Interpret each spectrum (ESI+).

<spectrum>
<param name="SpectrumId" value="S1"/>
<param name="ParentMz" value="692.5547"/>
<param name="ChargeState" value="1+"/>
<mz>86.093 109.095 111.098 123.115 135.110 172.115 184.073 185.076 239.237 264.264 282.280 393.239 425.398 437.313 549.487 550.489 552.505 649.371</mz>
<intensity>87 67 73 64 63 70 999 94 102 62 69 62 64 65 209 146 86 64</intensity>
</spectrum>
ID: Lipid: PC O-30:0 (C38H78NO7P, [M+H]+). Sum composition; the individual chains are not resolved. RT = 566 s.
Fragment ions: 239.237: C16H31O+; 282.280: C18H36NO+; 393.239: C19H38O6P+; 425.398: C27H53O3+; 549.487: C35H65O4+

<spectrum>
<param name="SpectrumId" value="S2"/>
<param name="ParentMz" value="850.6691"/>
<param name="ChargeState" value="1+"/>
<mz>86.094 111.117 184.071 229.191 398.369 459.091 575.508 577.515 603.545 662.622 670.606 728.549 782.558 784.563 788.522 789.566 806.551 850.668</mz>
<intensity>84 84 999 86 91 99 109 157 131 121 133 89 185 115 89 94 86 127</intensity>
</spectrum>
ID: ether phosphatidylcholine; PC O-42:5; C50H92NO7P; [M+H]+. RT = 537 s.
Fragment ions: 111.117: C8H15+; 577.515: C37H69O4+; 603.545: C36H76O4P+; 850.668: C50H93NO7P+ precursor

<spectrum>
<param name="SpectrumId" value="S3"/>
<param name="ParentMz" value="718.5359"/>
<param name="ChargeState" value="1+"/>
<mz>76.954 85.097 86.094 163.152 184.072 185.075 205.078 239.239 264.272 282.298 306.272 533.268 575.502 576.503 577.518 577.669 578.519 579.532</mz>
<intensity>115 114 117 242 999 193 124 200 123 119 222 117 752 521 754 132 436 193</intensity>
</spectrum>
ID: The ion is C39H77NO8P+. Class: Glycerophospholipids. (p = 0.97). RT = 438 s.
Fragment ions: 575.502: C37H67O4+; 577.518: C37H69O4+; 579.532: C37H71O4+

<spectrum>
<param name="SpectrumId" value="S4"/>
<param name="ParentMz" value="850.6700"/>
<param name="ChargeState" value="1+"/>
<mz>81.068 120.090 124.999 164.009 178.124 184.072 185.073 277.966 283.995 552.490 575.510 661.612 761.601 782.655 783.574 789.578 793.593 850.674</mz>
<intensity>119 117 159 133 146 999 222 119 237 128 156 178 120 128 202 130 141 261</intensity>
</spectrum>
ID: Lipid: PC O-42:5 (C50H92NO7P, [M+H]+). RT = 545 s.
Fragment ions: 124.999: C2H6O4P+; 164.009: C4H7NO4P+; 661.612: C43H81O4+; 761.601: C50H82O3P+ loss of H11NO4; 850.674: C50H93NO7P+ precursor

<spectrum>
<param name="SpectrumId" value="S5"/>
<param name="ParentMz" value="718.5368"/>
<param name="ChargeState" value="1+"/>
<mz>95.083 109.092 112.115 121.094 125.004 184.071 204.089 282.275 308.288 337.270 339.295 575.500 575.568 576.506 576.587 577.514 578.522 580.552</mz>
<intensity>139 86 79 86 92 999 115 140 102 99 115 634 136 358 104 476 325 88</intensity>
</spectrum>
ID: The ion is C39H77NO8P+. Class: Glycerophospholipids. (p = 0.98). RT = 455 s.
Fragment ions: 337.270: C21H37O3+; 575.500: C37H67O4+; 576.506: C33H71NO4P+; 577.514: C37H69O4+; 578.522: C33H73NO4P+

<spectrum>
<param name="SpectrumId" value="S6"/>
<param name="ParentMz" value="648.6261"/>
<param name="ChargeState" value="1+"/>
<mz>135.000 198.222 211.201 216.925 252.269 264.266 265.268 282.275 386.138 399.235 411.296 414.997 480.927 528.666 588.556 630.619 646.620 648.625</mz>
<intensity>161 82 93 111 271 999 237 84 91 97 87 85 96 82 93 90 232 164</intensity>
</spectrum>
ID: Level 3: Cer 18:1;O2/24:1 | C42H81NO3 | [M+H]+. Double-bond positions are not determined. RT = 768 s.
Fragment ions: 198.222: C13H28N+; 252.269: C17H34N+; 264.266: C18H34N+; 630.619: C42H80NO2+ loss of H2O; 648.625: C42H82NO3+ precursor

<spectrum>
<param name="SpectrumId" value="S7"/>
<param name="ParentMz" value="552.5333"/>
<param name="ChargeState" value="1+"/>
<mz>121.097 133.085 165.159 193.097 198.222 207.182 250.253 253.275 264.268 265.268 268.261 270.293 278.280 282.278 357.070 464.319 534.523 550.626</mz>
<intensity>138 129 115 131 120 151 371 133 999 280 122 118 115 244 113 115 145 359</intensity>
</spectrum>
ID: Level 3: Cer 35:1;O2 | C35H69NO3 | [M+H]+. Sum composition; the individual chains are not resolved. RT = 568 s.
Fragment ions: 198.222: C13H28N+; 250.253: C17H32N+; 264.268: C18H34N+; 268.261: C17H34NO+; 282.278: C18H36NO+; 534.523: C35H68NO2+ loss of H2O

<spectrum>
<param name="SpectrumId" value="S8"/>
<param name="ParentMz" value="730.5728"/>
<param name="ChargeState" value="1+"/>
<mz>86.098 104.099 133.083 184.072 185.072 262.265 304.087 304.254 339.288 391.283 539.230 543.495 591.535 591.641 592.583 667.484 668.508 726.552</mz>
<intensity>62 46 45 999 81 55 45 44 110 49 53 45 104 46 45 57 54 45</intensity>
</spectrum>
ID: The ion is C41H81NO7P+. Class: Glycerophospholipids. (p = 0.96). RT = 451 s.
Fragment ions: 339.288: C21H39O3+; 391.283: C24H39O4+; 591.535: C38H71O4+

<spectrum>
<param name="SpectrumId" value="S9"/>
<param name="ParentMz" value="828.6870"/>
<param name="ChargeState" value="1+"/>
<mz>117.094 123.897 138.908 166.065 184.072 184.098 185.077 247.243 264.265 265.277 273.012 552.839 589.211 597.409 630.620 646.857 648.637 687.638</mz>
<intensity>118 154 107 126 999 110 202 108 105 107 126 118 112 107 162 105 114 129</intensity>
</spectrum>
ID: ether phosphatidylcholine; PC O-40:2; C48H94NO7P; [M+H]+. Sum composition; the individual chains are not resolved. RT = 413 s.
Fragment ions: 166.065: C12H8N+; 247.243: C18H31+; 648.637: C46H82N+; 687.638: C42H88O4P+

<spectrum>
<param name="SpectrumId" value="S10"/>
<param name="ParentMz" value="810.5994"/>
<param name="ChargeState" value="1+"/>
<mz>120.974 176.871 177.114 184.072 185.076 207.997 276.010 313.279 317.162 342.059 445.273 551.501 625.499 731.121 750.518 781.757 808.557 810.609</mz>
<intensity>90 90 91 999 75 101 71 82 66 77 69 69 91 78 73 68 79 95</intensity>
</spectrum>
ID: phosphatidylcholine; PC 38:4; C46H84NO8P; [M+H]+. RT = 420 s.
Fragment ions: 551.501: C35H67O4+

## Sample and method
Mass spectrometer: maXis
Run type: blank
Title: 3D WinCF Tubes
Accession: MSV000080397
